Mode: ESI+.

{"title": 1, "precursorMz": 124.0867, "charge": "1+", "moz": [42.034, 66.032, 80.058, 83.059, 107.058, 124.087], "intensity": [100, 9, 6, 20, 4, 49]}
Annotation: Peaks explained: 83.059 C4H7N2+, 42.034 C2H4N+. Likely formula C6H9N3 ([M+H]+, ion C6H10N3+). Estimated probability 0.99. It comes off at 822 s.
Possible structures for C6H9N3 [M+H]+ (probability): 2,4,6-trimethyl-1,3,5-triazine, Cc1nc(C)nc(C)n1, p=11%; Cyanomethine, Cc1cc(N)nc(C)n1, p=9%; 2,5-dimethylpyrimidin-4-amine, Cc1ncc(C)c(N)n1, p=3%; other, p=77%

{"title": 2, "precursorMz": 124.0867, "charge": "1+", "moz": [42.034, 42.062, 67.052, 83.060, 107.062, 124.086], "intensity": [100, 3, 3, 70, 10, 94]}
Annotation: Main product ions: 83.060 C4H7N2+, 42.034 C2H4N+. The ion is C6H10N3+. Estimated probability 1.00. It comes off at 824 s.

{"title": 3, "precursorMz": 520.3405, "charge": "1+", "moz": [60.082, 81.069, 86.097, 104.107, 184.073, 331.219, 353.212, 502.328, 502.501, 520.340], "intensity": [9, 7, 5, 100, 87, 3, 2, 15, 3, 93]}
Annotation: Fragment formulas: 502.328 C26H49NO6P+, 184.073 C5H15NO4P+, 104.107 C5H14NO+, 81.069 C6H9+. lysophosphatidylcholine; LPC 18:2; C26H50NO7P; [M+H]+. It comes off at 828 s.

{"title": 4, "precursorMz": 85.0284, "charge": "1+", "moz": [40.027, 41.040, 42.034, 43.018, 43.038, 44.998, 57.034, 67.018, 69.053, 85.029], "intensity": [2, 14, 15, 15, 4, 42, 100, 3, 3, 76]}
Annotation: The ion is C4H5O2+. Another ion of the same compound would help confirm this. Estimated probability 0.98. It comes off at 829 s.

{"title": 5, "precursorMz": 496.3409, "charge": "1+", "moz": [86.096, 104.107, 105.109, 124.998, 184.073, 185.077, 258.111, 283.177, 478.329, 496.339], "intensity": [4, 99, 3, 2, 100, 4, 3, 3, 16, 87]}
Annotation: Assigned ions: 184.073 C5H15NO4P+, 104.107 C5H14NO+. Fragments are those of a lysophosphatidylcholine. Mass fits LPC 16:0, C24H50NO7P, as [M+H]+. The spectrum gives chain length, not branching or attachment site. It comes off at 835 s.

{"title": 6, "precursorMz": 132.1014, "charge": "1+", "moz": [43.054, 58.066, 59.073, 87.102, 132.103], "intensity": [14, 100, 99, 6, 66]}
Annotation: Peaks explained: 58.066 C3H8N+, 43.054 C3H7+. Likely formula C6H13NO2 ([M+H]+, ion C6H14NO2+). Estimated probability 0.94. It comes off at 836 s.
Possible structures for C6H13NO2 [M+H]+ (probability): Alanine betaine, CC(C(=O)[O-])[N+](C)(C)C, p=29%; other, p=71%

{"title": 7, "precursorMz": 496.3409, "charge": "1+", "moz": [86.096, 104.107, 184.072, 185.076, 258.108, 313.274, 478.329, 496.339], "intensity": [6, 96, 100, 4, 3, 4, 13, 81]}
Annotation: Fragment formulas: 478.329 C24H49NO6P+, 184.072 C5H15NO4P+, 104.107 C5H14NO+. Lipid: LPC 16:0 (C24H50NO7P, [M+H]+). The spectrum gives chain length, not branching or attachment site. It comes off at 837 s.

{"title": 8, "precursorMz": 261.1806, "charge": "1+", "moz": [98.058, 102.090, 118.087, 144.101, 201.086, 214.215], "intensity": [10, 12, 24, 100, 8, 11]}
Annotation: Assigned ions: 144.101 C7H14NO2+, 118.087 C5H12NO2+, 102.090 C5H12NO+. The ion is C12H25N2O4+. Likely class: Carboxylic acids and derivatives. Estimated probability 0.94. It comes off at 839 s.

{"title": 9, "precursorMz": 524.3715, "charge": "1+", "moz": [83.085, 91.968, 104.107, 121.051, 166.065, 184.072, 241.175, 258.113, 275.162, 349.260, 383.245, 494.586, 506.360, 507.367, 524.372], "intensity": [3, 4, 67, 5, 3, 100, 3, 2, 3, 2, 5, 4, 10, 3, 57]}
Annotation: Assigned ions: 506.360 C26H53NO6P+, 184.072 C5H15NO4P+, 104.107 C5H14NO+. [M+H]+ of LPC 18:0, C26H54NO7P (rule-based lipid annotation). The spectrum gives chain length, not branching or attachment site. It comes off at 842 s.

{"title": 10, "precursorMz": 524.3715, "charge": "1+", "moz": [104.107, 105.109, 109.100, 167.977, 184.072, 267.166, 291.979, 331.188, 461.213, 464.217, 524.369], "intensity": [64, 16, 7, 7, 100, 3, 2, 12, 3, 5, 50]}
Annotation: Assigned ions: 184.072 C5H15NO4P+, 104.107 C5H14NO+. Lipid: LPC 18:0 (C26H54NO7P, [M+H]+). It comes off at 846 s.

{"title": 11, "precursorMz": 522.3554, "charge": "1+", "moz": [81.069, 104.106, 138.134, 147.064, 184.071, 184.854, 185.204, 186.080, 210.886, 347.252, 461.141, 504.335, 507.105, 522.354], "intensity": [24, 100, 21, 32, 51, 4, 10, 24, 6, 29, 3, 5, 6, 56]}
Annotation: Fragment formulas: 147.064 C6H11O4+, 104.106 C5H14NO+. Level 3: LPC 18:1 | C26H52NO7P | [M+H]+. It comes off at 846 s.

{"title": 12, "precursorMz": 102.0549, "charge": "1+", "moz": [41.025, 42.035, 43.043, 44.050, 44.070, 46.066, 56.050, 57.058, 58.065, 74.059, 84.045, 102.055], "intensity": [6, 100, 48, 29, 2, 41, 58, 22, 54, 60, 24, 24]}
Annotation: Peaks explained: 74.059 C3H8NO+, 58.065 C3H8N+, 56.050 C3H6N+, 46.066 C2H8N+, 44.050 C2H6N+, 42.035 C2H4N+. Likely formula C4H7NO2 ([M+H]+, ion C4H8NO2+). Estimated probability 0.93. It comes off at 854 s.
Possible structures for C4H7NO2 [M+H]+ (probability): 3-(dimethylamino)oxiran-2-one, CN(C)C1OC1=O, p=10%; 1-methylaziridine-2-carboxylic acid, CN1CC1C(=O)O, p=7%; other, p=83%

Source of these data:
Organism: Homo sapiens
Acquired on: 6545 Q-TOF LC/MS
Run details: dose: 12 uL injection
Data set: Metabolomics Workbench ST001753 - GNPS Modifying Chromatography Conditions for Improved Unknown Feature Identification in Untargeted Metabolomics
